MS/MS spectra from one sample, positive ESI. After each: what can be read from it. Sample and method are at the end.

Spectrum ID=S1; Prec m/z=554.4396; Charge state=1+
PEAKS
340.320(100) C21H42NO2+
554.442(45) C32H60NO6+ precursor
283.262(44) C18H35O2+
123.117(33) C9H15+
102.091(30) C5H12NO+
81.070(12) C6H9+
341.323(12)
184.169(11) C11H22NO+
115.039(7) C5H7O3+
100.112(6) C6H14N+
84.081(5) C5H10N+
366.335(4) C23H44NO2+
284.266(4)
62.060(3)
Call: The ion is C32H60NO6+. Estimated probability 0.96. Eluted at 7.9 min.

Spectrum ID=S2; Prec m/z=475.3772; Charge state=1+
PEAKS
255.174(100) C18H23O+
107.049(76) C7H7O+
127.112(49) C8H15O+
173.132(41) C13H17+
227.179(39) C17H23+
119.085(32) C9H11+
95.085(31) C7H11+
147.117(31) C11H15+
109.101(31) C8H13+
307.168(29)
125.096(27) C8H13O+
121.101(27) C9H13+
107.085(27) C8H11+
371.293(26) C25H39O2+
Call: The ion is C30H51O4+. Estimated probability 1.00. Eluted at 7.9 min.

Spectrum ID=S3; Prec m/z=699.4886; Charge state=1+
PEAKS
210.148(100) C12H20NO2+
228.159(46) C12H22NO3+
100.112(36) C6H14N+
200.164(18) C11H22NO2+
328.211(10) C17H30NO5+
682.461(9) C36H64N3O9+ loss of NH3
211.152(7)
555.362(4) C29H51N2O8+
455.311(3) C24H43N2O6+
229.162(3)
168.102(3)
683.463(3)
306.278(2)
Call: Enniatin A, C36H63N3O9, [M+NH4]+, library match (level 2). SMILES CCC(C)C1C(=O)OC(C(C)C)C(=O)N(C)C(C(C)CC)C(=O)OC(C(C)C)C(=O)N(C)C(C(C)CC)C(=O)OC(C(C)C)C(=O)N1C Stereochemistry is not determined. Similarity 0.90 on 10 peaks. Eluted at 8.0 min.

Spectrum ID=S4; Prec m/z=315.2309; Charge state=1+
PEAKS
315.231(100) C21H31O2+ precursor
69.070(41) C5H9+
149.132(23) C11H17+
107.085(13) C8H11+
83.085(11) C6H11+
93.070(11) C7H9+
57.070(10) C4H9+
95.085(9) C7H11+
121.101(9) C9H13+
81.070(7) C6H9+
147.117(6) C11H15+
191.106(6) C12H15O2+
109.101(5) C8H13+
145.101(5) C11H13+
Call: The ion is C21H31O2+. Estimated probability 1.00. Eluted at 8.0 min.

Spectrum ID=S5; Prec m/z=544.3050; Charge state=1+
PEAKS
133.101(100) C10H13+
175.148(48) C13H19+
544.305(47) C34H42NO5+ precursor
107.049(39) C7H7O+
95.085(18) C7H11+
135.117(18) C10H15+
147.117(17) C11H15+
281.226(15) C21H29+
173.132(14) C13H17+
119.085(13) C9H11+
526.294(13) C34H40NO4+ loss of H2O
109.101(12) C8H13+
295.241(11) C22H31+
81.070(11) C6H9+
Call: C34H42NO5+; most likely C34H41NO5 as [M+H]+. No structure assigned. Estimated probability 0.92. Eluted at 8.0 min.
Possible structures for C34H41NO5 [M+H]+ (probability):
- Phomapyrrolidone C, CC1=CC2(C)C(=C(C)C3C4CC(C)CC(C)C4C4Oc5ccc(cc5)CC5(O)N=C(O)C6(OC56)C(=O)C2C43)C1C 26%
- CC1=CC2(C)C(=C(C)C3C4CC(CO)CC(C)C4C4Oc5ccc(cc5)CC5C(=O)NC(=O)C5C(=O)C2C43)C1C 5%
- something else 69%

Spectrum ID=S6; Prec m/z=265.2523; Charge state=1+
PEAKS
265.252(100) C18H33O+ precursor
83.085(34) C6H11+
97.101(33) C7H13+
247.242(32) C18H31+ loss of H2O
95.085(32) C7H11+
69.070(31) C5H9+
81.070(25) C6H9+
135.117(22) C10H15+
121.101(20) C9H13+
109.101(18) C8H13+
111.117(16) C8H15+
149.132(14) C11H17+
67.054(13) C5H7+
57.070(12) C4H9+
Call: The ion is C18H33O+. Likely class: Fatty Acyls. May be an in-source fragment. Estimated probability 1.00. Eluted at 8.0 min.

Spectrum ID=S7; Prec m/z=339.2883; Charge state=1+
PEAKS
339.289(100) C21H39O3+ precursor
69.070(35) C5H9+
83.085(31) C6H11+
95.085(27) C7H11+
81.070(25) C6H9+
97.101(23) C7H13+
121.101(17) C9H13+
67.054(16) C5H7+
109.101(16) C8H13+
57.070(15) C4H9+
55.054(15) C4H7+
135.117(15) C10H15+
57.034(15) C3H5O+
93.070(10) C7H9+
Call: The ion is C21H39O3+. Estimated probability 1.00. Eluted at 8.0 min.

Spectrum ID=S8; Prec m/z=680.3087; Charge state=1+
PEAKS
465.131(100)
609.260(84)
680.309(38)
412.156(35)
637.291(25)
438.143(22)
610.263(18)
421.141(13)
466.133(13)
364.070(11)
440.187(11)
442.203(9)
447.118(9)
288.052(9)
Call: Unknown. Eluted at 8.0 min.

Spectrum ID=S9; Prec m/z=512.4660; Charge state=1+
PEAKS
512.466(100) C31H62NO4+ precursor
368.351(88) C23H46NO2+
311.294(43) C20H39O2+
73.028(29) C3H5O2+
102.091(21) C5H12NO+
369.355(11)
62.060(10) C2H8NO+
123.117(9) C9H15+
129.091(8) C7H13O2+
328.320(7) C20H42NO2+
85.065(7) C5H9O+
84.081(5) C5H10N+
81.070(5) C6H9+
59.049(5) C3H7O+
Call: The ion is C31H62NO4+. Estimated probability 0.97. Eluted at 8.0 min.

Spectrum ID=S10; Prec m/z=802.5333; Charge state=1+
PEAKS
146.981(100) C2H5NaO4P+
86.096(50) C5H12N+
184.073(44)
619.468(35)
743.460(19) C41H69NaO8P+ loss of C3H9N
802.533(17) C44H78NNaO8P+ precursor
81.070(11) C6H9+
95.085(9) C7H11+
620.471(9)
67.054(9) C5H7+
597.487(7) C39H65O4+
93.070(7) C7H9+
188.008(5) C4H8NNaO4P+
744.463(5)
Call: The ion is C44H78NNaO8P+. Likely class: Glycerophospholipids. Estimated probability 0.97. Eluted at 8.1 min.

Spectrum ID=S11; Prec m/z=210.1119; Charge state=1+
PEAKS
154.050(100) C7H8NO3+ loss of C4H8
112.039(17) C5H6NO2+ loss of C6H10O
168.065(13) C8H10NO3+ loss of C3H6
210.113(9) C11H16NO3+ precursor
100.112(7)
150.055(4) C8H8NO2+ loss of C3H8O
155.053(4)
169.049(3)
98.096(3)
182.081(3)
168.101(2)
170.117(2)
166.086(2)
126.055(2)
Call: The ion is C11H16NO3+. Estimated probability 1.00. Eluted at 8.1 min.

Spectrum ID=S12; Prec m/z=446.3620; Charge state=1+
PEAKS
69.070(100) C5H9+
83.085(37) C6H11+
411.325(29) C28H43O2+ loss of H2O + NH3
125.132(27) C9H17+
57.070(22) C4H9+
428.278(20)
161.132(19) C12H17+
393.314(18) C28H41O+ loss of 2 H2O + NH3
147.117(15) C11H15+
283.242(15) C21H31+
95.085(14) C7H11+
383.330(14) C27H43O+ loss of CH5NO2
214.107(13)
133.101(13) C10H13+
Call: C28H48NO3+; most likely C28H44O3 as [M+NH4]+. No structure assigned. Estimated probability 0.98. Eluted at 8.1 min.
Possible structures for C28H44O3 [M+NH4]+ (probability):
- Ergosterol peroxide, CC(C)C(C)C=CC(C)C1CCC2C1(C)CCC1C23C=CC2(CC(O)CCC12C)OO3 30%
- something else 70%

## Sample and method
Organism or sample type: Alternaria
Instrument: Q Exactive
Preparation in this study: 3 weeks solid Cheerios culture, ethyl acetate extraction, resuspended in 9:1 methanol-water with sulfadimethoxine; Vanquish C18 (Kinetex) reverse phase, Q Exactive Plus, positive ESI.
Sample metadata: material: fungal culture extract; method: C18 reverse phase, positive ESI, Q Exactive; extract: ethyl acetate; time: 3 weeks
Data set: Chemical and Genetic Fungal Diversity
MassIVE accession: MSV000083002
